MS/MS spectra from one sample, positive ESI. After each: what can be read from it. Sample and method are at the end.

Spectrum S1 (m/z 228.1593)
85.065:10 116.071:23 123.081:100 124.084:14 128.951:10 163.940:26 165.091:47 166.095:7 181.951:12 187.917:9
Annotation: Composition C12H22NO3+; not identified further. Estimated probability 0.98. Retention time: 1.3 min.
Peak assignments: 165.091 C10H13O2+ (loss of C2H9NO); 123.081 C8H11O+ (loss of C4H11NO2); 85.065 C5H9O+ (loss of C7H13NO2)

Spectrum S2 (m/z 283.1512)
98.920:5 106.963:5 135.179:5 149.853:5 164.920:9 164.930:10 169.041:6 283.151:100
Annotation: Unknown. Retention time: 1.6 min.

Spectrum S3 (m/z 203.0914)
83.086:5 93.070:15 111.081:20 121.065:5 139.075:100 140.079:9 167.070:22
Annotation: Ion C9H15O5+, likely [M+H]+ of C9H14O5; structure open. Estimated probability 0.90. Retention time: 2.0 min.
Peak assignments: 167.070 C9H11O3+ (loss of 2 H2O); 139.075 C8H11O2+ (loss of CH2O2 + H2O); 121.065 C8H9O+ (loss of CH6O4); 111.081 C7H11O+ (loss of C2H4O4); 93.070 C7H9+ (loss of C2H6O5); 83.086 C6H11+ (loss of C3H4O5)

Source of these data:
Organism or sample type: Homo sapiens
MS platform: Q Exactive
Study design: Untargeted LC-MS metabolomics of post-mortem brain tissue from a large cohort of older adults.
This injection: material: brain tissue
Dataset: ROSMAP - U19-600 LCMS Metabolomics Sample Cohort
Keywords: brain
Repository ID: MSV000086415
